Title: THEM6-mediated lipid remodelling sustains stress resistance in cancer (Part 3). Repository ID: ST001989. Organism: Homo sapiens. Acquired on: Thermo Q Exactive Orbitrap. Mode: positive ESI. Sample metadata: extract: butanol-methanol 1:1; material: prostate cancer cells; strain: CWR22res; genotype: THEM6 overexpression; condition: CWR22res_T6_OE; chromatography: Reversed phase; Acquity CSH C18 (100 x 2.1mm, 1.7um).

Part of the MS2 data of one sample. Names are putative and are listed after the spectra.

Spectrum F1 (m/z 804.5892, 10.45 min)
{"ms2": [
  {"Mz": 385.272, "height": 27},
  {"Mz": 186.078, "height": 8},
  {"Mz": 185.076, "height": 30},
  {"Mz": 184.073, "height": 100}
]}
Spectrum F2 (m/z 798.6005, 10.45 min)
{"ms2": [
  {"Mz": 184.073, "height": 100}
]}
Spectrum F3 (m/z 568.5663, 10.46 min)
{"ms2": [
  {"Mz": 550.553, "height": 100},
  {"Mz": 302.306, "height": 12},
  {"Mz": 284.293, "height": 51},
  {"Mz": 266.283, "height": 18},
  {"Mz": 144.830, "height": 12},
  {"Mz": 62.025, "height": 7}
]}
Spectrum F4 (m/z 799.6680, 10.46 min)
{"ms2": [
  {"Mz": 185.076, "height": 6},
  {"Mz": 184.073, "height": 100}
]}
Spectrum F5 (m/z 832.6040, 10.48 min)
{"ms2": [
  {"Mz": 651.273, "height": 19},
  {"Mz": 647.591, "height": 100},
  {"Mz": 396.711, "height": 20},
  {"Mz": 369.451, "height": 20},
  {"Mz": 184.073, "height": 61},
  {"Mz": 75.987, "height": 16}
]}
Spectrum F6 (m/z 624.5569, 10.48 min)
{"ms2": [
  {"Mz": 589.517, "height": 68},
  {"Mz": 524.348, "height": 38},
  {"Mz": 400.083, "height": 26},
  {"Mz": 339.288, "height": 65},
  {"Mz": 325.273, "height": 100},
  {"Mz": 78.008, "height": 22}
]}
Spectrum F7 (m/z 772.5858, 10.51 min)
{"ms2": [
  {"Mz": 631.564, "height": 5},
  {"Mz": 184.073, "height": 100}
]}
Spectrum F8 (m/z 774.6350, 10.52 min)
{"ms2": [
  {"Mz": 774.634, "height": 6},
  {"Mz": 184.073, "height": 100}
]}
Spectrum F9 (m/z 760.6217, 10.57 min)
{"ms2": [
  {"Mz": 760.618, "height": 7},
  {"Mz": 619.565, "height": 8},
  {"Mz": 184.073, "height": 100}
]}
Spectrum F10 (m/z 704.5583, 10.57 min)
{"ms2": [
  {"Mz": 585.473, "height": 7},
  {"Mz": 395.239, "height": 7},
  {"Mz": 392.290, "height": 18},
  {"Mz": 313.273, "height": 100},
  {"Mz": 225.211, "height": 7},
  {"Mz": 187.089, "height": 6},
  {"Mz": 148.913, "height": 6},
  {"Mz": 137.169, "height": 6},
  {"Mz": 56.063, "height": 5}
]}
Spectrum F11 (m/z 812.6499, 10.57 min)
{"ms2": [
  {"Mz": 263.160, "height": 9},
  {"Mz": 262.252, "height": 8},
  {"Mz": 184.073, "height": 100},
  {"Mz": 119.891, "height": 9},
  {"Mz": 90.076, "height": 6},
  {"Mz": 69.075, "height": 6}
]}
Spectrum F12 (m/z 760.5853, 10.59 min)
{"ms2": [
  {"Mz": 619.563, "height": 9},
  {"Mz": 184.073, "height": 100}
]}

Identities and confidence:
F1 (804.5892): Ion formula C47H83NO7P+; adduct and structure open. Class: Glycerophospholipids.
Peak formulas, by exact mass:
- 385.272 C25H37O3+
- 184.073 C5H15NO4P+
F2 (798.6005): C45H85NO8P+; most likely C45H84NO8P as [M+H]+. No structure assigned. Class: Glycerophospholipids.
Peak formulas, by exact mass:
- 184.073 C5H15NO4P+
F3 (568.5663): Lipid Cer 36:0;O2 (C36H73NO3, [M+H]+); chains and positions are not fixed.
Peak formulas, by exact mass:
- 550.553 C36H72NO2+
- 284.293 C18H38NO+
- 266.283 C18H36N+
F4 (799.6680): Fragments are those of a sphingomyelin. Mass fits SM 41:2;O2, C46H91N2O6P, as [M+H]+. Only the total of carbons and double bonds is known.
Peak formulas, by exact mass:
- 184.073 C5H15NO4P+
F5 (832.6040): Level 3: PS 39:1 | C45H86NO10P | [M+H]+.
F6 (624.5569): [M+NH4]+ of DG 17:1_18:1, C38H70O5 (rule-based lipid annotation).
Peak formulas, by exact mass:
- 589.517 C38H69O4+
- 339.288 C21H39O3+
- 325.273 C20H37O3+
F7 (772.5858): Ion formula C43H83NO8P+; adduct and structure open.
Peak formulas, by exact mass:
- 631.564 C41H75O4+
- 184.073 C5H15NO4P+
F8 (774.6350): Lipid PC O-36:1 (C44H88NO7P, [M+H]+); chains and positions are not fixed.
Peak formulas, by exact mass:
- 774.634 C44H89NO7P+ precursor
- 184.073 C5H15NO4P+
F9 (760.6217): Lipid: PC O-35:1 (C43H86NO7P, [M+H]+). Sum composition; the individual chains are not resolved.
Peak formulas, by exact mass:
- 760.618 C43H87NO7P+ precursor
- 619.565 C40H75O4+
- 184.073 C5H15NO4P+
F10 (704.5583): Lipid PE O-34:1 (C39H78NO7P, [M+H]+); chains and positions are not fixed.
Peak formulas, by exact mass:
- 392.290 C20H43NO4P+
- 313.273 C19H37O3+
F11 (812.6499): Formula only (level 4): ion C47H91NO7P+; adduct uncertain.
Peak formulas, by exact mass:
- 262.252 C18H32N+
- 184.073 C5H15NO4P+
F12 (760.5853): Ion formula C42H83NO8P+; adduct and structure open. Class: Glycerophospholipids.
Peak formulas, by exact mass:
- 619.563 C40H75O4+
- 184.073 C5H15NO4P+
